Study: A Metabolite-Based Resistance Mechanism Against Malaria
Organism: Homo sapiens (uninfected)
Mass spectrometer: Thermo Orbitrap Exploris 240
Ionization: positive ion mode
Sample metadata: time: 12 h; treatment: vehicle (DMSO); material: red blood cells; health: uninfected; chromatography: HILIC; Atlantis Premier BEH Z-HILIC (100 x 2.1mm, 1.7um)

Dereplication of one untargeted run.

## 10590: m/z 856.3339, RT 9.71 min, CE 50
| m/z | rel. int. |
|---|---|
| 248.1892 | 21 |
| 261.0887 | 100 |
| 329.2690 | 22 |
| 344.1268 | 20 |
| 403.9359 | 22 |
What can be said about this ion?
Not annotated.

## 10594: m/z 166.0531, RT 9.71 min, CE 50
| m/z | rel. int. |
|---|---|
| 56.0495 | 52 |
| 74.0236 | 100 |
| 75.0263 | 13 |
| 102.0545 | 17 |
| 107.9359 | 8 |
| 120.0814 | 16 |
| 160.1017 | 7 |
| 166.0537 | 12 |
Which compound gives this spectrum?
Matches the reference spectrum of Methionine sulfoxide. Formula C5H11NO3S, ion [M+H]+, structure O=S(C)CCC(N)C(=O)O. Belongs to Carboxylic acids and derivatives.
Annotated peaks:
- 56.0495 C3H6N+
- 74.0236 C2H4NO2+ (C3H8OS lost)
- 102.0545 C4H8NO2+ from *CCC(N)C(=O)O
- 166.0537 precursor

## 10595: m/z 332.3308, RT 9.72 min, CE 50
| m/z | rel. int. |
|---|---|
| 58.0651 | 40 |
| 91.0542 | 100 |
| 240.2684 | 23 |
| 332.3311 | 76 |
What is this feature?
Composition C23H42N+; not identified further. Likely class: Benzene and substituted derivatives. Confidence 1.00.
Annotated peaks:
- 58.0651 C3H8N+
- 91.0542 C7H7+
- 240.2684 C16H34N+ (C7H8 lost)
- 332.3311 precursor

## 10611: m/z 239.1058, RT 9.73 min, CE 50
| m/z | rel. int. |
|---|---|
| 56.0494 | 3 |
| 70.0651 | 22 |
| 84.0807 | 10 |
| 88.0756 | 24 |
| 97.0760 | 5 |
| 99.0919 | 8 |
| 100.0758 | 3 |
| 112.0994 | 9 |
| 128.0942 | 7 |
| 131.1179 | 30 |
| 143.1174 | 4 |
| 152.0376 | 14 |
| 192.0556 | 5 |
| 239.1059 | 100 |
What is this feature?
Level 2: 4-(2-Hydroxyethyl)-1-piperazineethanesulfonic acid | C8H18N2O4S | [M+H]+ | O=S(=O)([O-])CCN1CC[NH+](CCO)CC1. (Organoheterocyclic compounds > Diazinanes).
Annotated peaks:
- 70.0651 C4H8N+
- 84.0807 C5H10N+
- 88.0756 C4H10NO+
- 97.0760 C5H9N2+
- 99.0919 C5H11N2+
- 100.0758 C5H10NO+
- 131.1179 C6H15N2O+
- 143.1174 C7H15N2O+ (CH4O3S lost)
- 152.0376 C4H10NO3S+ (C4H9NO lost)
- 239.1059 precursor

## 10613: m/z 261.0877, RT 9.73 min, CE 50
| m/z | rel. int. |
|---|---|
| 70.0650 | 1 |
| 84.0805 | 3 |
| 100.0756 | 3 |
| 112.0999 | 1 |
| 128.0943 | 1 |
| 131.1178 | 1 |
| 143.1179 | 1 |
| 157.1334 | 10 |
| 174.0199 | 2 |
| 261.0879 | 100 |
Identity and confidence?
4-(2-Hydroxyethyl)-1-piperazineethanesulfonic acid, O=S(=O)(O)CCN1CCN(CCO)CC1; C8H18N2O4S, [M+Na]+. No standard was run. Likely class: Diazinanes. Confidence 0.98.
Possible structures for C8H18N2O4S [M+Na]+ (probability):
- 4-(2-Hydroxyethyl)-1-piperazineethanesulfonic acid, O=S(=O)(O)CCN1CCN(CCO)CC1: 0.98
- not listed: 0.02
Annotated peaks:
- 70.0650 C4H8N+
- 84.0805 C5H10N+
- 100.0756 C5H10NO+
- 131.1178 C6H15N2O+ from *N1CCN(CCO)CC1
- 143.1179 C7H15N2O+ from *CN1CCN(CCO)CC1
- 157.1334 C8H17N2O+ from *CCN1CCN(CCO)CC1
- 174.0199 C4H9NNaO3S+ (C4H9NO lost)
- 261.0879 precursor

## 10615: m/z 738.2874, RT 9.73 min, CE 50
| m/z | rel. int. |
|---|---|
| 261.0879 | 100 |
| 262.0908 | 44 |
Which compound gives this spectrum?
No confident match or formula.

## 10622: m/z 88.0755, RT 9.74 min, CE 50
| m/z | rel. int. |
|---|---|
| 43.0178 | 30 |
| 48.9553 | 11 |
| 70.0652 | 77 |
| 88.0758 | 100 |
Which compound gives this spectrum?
Composition C4H10NO+; not identified further. May be an in-source fragment. Confidence 1.00.
Annotated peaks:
- 43.0178 C2H3O+ (C2H7N lost)
- 70.0652 C4H8N+ (H2O lost)
- 88.0758 precursor

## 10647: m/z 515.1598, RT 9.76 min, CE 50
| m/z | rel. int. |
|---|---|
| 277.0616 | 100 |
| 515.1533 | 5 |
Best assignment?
Composition C16H36KN4O8S2+; not identified further. Another ion of the same compound would help confirm this. Confidence 0.98.

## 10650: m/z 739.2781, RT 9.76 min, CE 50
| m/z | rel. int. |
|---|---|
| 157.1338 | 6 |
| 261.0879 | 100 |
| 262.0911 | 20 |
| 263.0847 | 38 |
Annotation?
Unknown.

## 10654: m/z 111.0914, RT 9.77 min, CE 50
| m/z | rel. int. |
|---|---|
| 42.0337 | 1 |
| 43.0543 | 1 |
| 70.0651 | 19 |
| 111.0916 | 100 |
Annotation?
Composition C6H11N2+; not identified further. Confidence 1.00.
Annotated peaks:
- 42.0337 C2H4N+ (C4H7N lost)
- 43.0543 C3H7+ (C3H4N2 lost)
- 70.0651 C4H8N+ (C2H3N lost)
- 111.0916 precursor

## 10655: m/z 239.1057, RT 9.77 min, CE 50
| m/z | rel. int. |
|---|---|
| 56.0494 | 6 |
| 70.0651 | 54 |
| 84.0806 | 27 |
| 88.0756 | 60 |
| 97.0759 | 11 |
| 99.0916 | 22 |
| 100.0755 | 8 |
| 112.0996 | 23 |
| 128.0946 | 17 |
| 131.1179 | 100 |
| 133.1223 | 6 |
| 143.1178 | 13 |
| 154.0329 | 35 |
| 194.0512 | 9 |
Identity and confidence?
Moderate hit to 4-(2-Hydroxyethyl)-1-piperazineethanesulfonic acid, O=S(=O)([O-])CCN1CC[NH+](CCO)CC1; C8H18N2O4S as [M+H]+. The formula is firmer than the structure. Compound class: Organoheterocyclic compounds / Diazinanes.
Annotated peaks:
- 70.0651 C4H8N+
- 84.0806 C5H10N+
- 88.0756 C4H10NO+
- 97.0759 C5H9N2+
- 99.0916 C5H11N2+
- 100.0755 C5H10NO+
- 131.1179 C6H15N2O+
- 143.1178 C7H15N2O+ (CH4O3S lost)

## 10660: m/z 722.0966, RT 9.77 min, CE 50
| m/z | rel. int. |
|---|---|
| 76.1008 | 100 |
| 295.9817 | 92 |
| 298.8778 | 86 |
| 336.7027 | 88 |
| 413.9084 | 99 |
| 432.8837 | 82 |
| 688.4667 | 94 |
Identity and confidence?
Unassigned.

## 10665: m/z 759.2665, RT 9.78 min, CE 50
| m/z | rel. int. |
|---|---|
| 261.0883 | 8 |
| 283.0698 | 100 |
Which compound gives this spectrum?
No annotation.

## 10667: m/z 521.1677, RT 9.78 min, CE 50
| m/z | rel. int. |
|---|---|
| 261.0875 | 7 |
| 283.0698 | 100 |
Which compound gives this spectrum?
No confident match or formula.

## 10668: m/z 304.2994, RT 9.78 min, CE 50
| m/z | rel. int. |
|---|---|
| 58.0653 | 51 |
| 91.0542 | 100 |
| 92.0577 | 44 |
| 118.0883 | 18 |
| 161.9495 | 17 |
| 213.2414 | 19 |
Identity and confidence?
Benzododecinium, CCCCCCCCCCCC[N+](C)(C)Cc1ccccc1 or a close isomer (C21H38N, [M]+). Likely class: Benzene and substituted derivatives. Confidence 0.96.
Possible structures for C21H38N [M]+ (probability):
- Benzododecinium, CCCCCCCCCCCC[N+](C)(C)Cc1ccccc1: 0.49
- not listed: 0.51
Annotated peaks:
- 58.0653 C3H8N+
- 91.0542 C7H7+

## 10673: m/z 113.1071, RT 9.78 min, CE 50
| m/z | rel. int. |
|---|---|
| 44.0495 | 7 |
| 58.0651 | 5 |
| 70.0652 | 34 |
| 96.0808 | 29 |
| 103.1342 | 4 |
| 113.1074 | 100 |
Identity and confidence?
Composition C6H13N2+; not identified further. Confidence 1.00.
Annotated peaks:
- 44.0495 C2H6N+ (C4H7N lost)
- 58.0651 C3H8N+ (C3H5N lost)
- 70.0652 C4H8N+ (C2H5N lost)
- 96.0808 C6H10N+ (NH3 lost)
- 113.1074 precursor

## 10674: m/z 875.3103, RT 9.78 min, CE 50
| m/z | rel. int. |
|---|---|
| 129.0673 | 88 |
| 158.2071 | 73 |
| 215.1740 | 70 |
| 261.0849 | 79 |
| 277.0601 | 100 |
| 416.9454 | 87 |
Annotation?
Unknown.

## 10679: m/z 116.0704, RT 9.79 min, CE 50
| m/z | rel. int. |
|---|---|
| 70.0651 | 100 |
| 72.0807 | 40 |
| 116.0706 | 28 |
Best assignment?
Proline, O=C(O)C1CCCN1; C5H9NO2, [M+H]+. No standard was run. Likely class: Carboxylic acids and derivatives. Confidence 0.96.
Possible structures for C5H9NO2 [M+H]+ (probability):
- Proline, O=C(O)C1CCCN1: 0.96
- not listed: 0.04
Annotated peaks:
- 70.0651 C4H8N+ pyrrolinium (proline/pyrrolidine immonium)
- 72.0807 C4H10N+ (CO2 lost)
- 116.0706 precursor

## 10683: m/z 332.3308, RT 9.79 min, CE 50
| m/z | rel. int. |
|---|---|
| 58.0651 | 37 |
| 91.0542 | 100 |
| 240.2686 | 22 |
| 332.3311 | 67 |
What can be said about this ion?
Benzyl-dimethyl-tetradecylammonium, CCCCCCCCCCCCCC[N+](C)(C)Cc1ccccc1 or a close isomer (C23H42N, [M]+). Likely class: Benzene and substituted derivatives. Confidence 0.97.
Possible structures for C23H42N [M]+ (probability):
- Benzyl-dimethyl-tetradecylammonium, CCCCCCCCCCCCCC[N+](C)(C)Cc1ccccc1: 0.97
- not listed: 0.03
Annotated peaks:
- 58.0651 C3H8N+
- 91.0542 C7H7+
- 240.2686 C16H34N+ (C7H8 lost)
- 332.3311 precursor

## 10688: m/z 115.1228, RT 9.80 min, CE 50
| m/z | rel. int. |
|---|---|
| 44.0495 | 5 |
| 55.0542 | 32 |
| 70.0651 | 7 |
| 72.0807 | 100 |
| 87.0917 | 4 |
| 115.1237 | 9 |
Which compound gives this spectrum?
C6H15N2+; most likely C6H14N2 as [M+H]+. No structure assigned. Confidence 0.74.
Possible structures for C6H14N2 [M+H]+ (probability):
- 2,4,5-trimethylimidazolidine, CC1NC(C)C(C)N1: 0.05
- 2-methyl-1,3-diazepane, CC1NCCCCN1: 0.04
- N'-ethenylbutane-1,4-diamine, C=CNCCCCN: 0.04
- 2-(aziridin-1-yl)-2-methylpropan-1-amine, CC(C)(CN)N1CC1: 0.03
- not listed: 0.84
Annotated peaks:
- 44.0495 C2H6N+ (C4H9N lost)
- 55.0542 C4H7+ (C2H8N2 lost)
- 70.0651 C4H8N+ (C2H7N lost)
- 72.0807 C4H10N+ (C2H5N lost)
- 87.0917 C4H11N2+ (C2H4 lost)
- 115.1237 precursor

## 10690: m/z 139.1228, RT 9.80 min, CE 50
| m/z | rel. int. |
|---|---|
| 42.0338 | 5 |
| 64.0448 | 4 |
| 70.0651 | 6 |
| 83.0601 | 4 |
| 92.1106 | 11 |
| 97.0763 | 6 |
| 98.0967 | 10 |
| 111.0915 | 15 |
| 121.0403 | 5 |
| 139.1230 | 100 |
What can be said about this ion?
Composition C8H15N2+; not identified further. Confidence 1.00.
Annotated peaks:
- 42.0338 C2H4N+ (C6H11N lost)
- 70.0651 C4H8N+ (C4H7N lost)
- 83.0601 C4H7N2+ (C4H8 lost)
- 97.0763 C5H9N2+ (C3H6 lost)
- 98.0967 C6H12N+ (C2H3N lost)
- 111.0915 C6H11N2+ (C2H4 lost)
- 139.1230 precursor

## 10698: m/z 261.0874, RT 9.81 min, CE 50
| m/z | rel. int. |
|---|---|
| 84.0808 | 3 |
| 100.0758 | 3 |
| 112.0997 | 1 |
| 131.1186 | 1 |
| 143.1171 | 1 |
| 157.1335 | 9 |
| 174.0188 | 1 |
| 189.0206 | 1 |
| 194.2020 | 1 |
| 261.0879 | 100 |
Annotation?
4-(2-Hydroxyethyl)-1-piperazineethanesulfonic acid, O=S(=O)(O)CCN1CCN(CCO)CC1; C8H18N2O4S, [M+Na]+. No standard was run. Likely class: Diazinanes. Confidence 0.98.
Possible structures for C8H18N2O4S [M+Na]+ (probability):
- 4-(2-Hydroxyethyl)-1-piperazineethanesulfonic acid, O=S(=O)(O)CCN1CCN(CCO)CC1: 0.98
- not listed: 0.02
Annotated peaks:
- 84.0808 C5H10N+
- 100.0758 C5H10NO+
- 131.1186 C6H15N2O+ from *N1CCN(CCO)CC1
- 143.1171 C7H15N2O+ from *CN1CCN(CCO)CC1
- 157.1335 C8H17N2O+ from *CCN1CCN(CCO)CC1
- 174.0188 C4H9NNaO3S+ (C4H9NO lost)
- 261.0879 precursor

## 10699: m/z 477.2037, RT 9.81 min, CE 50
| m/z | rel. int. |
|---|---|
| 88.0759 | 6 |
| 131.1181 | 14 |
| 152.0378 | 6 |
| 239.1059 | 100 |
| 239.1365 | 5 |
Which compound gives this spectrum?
Composition C16H37N4O8S2+; not identified further. Likely class: Diazinanes. Confidence 0.99.
Annotated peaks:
- 88.0759 C4H10NO+
- 131.1181 C6H15N2O+
- 152.0378 C4H10NO3S+
- 239.1365 C8H23N4S2+

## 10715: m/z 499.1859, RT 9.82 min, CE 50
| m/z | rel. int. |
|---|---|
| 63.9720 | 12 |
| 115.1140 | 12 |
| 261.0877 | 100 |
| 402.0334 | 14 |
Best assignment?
4-(2-Hydroxyethyl)-1-piperazineethanesulfonic acid, O=S(=O)(O)CCN1CCN(CCO)CC1; C8H18N2O4S, [2M+Na]+. No standard was run. Likely class: Diazinanes. Another ion of the same compound would help confirm this. Confidence 0.91.

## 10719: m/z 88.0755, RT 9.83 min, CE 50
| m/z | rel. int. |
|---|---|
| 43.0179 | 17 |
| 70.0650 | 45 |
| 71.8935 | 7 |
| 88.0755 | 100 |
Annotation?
Composition C4H10NO+; not identified further. May be an in-source fragment. Confidence 1.00.
Annotated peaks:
- 43.0179 C2H3O+ (C2H7N lost)
- 70.0650 C4H8N+ (H2O lost)
- 88.0755 precursor

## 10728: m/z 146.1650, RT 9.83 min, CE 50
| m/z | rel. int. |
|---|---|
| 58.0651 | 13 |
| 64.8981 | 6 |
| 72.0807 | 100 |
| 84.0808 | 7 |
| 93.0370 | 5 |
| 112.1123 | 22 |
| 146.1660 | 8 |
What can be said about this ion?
spermidine, NCCCCNCCCN; C7H19N3, [M+H]+. No standard was run. Likely class: Organonitrogen compounds. Confidence 0.93.
Possible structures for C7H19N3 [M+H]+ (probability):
- spermidine, NCCCCNCCCN: 0.93
- not listed: 0.07
Annotated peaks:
- 58.0651 C3H8N+ (C4H12N2 lost)
- 72.0807 C4H10N+ from *CCCCN
- 146.1660 precursor

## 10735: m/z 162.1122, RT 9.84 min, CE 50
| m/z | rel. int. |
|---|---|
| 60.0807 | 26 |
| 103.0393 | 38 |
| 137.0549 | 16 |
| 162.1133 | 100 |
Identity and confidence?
Composition C7H16NO3+; not identified further. Confidence 1.00.
Annotated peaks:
- 60.0807 C3H10N+
- 103.0393 C4H7O3+ (C3H9N lost)
- 162.1133 precursor

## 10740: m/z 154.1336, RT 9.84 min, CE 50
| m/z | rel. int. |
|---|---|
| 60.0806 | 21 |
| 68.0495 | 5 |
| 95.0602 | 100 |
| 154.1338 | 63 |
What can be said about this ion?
Composition C8H16N3+; not identified further. May be an in-source fragment. Confidence 1.00.
Annotated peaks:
- 60.0806 C3H10N+ (C5H6N2 lost)
- 68.0495 C4H6N+ (C4H10N2 lost)
- 95.0602 C5H7N2+ (C3H9N lost)
- 154.1338 precursor

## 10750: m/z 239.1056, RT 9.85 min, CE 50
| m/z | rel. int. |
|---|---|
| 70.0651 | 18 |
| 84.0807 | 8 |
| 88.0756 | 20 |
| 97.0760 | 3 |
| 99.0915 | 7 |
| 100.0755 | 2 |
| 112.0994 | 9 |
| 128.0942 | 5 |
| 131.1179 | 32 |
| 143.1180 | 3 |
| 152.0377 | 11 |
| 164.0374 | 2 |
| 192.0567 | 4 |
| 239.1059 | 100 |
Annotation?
Level 2: 4-(2-Hydroxyethyl)-1-piperazineethanesulfonic acid | C8H18N2O4S | [M+H]+ | O=S(=O)([O-])CCN1CC[NH+](CCO)CC1 A positional isomer or stereoisomer could give the same spectrum. Belongs to Organoheterocyclic compounds / Diazinanes.
Annotated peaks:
- 70.0651 C4H8N+
- 84.0807 C5H10N+
- 88.0756 C4H10NO+
- 97.0760 C5H9N2+
- 99.0915 C5H11N2+
- 100.0755 C5H10NO+
- 131.1179 C6H15N2O+
- 143.1180 C7H15N2O+ (CH4O3S lost)
- 152.0377 C4H10NO3S+ (C4H9NO lost)
- 164.0374 C5H10NO3S+ (C3H9NO lost)
- 239.1059 precursor

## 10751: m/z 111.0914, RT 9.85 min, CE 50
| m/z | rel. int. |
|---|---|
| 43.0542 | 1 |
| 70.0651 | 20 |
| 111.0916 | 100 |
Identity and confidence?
Composition C6H11N2+; not identified further. Confidence 0.99.
Annotated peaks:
- 43.0542 C3H7+ (C3H4N2 lost)
- 70.0651 C4H8N+ (C2H3N lost)
- 111.0916 precursor

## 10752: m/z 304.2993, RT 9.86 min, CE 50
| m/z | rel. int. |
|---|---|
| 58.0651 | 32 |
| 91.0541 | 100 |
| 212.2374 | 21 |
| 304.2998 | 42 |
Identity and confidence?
Benzododecinium, CCCCCCCCCCCC[N+](C)(C)Cc1ccccc1 or a close isomer (C21H38N, [M]+). Likely class: Benzene and substituted derivatives. Confidence 0.97.
Possible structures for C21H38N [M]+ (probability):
- Benzododecinium, CCCCCCCCCCCC[N+](C)(C)Cc1ccccc1: 0.97
- not listed: 0.03
Annotated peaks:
- 58.0651 C3H8N+
- 91.0541 C7H7+
- 212.2374 C14H30N+ (C7H8 lost)
- 304.2998 precursor

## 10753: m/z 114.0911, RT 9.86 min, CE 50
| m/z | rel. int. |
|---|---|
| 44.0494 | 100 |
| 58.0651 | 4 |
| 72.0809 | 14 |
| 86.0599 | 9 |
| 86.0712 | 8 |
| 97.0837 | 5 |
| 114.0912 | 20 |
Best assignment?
Composition C6H12NO+; not identified further. Confidence 0.97.
Annotated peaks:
- 44.0494 C2H6N+ (C4H6O lost)
- 58.0651 C3H8N+ (C3H4O lost)
- 72.0809 C4H10N+ (C2H2O lost)
- 86.0599 C4H8NO+ (C2H4 lost)
- 114.0912 precursor

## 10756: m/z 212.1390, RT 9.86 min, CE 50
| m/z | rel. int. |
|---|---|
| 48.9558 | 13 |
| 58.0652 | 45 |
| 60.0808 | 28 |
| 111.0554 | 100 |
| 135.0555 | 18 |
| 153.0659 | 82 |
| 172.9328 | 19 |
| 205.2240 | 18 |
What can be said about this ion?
Composition C10H18N3O2+; not identified further. Confidence 1.00.
Annotated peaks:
- 58.0652 C3H8N+
- 60.0808 C3H10N+
- 111.0554 C5H7N2O+
- 135.0555 C7H7N2O+ (C3H11NO lost)
- 153.0659 C7H9N2O2+ (C3H9N lost)
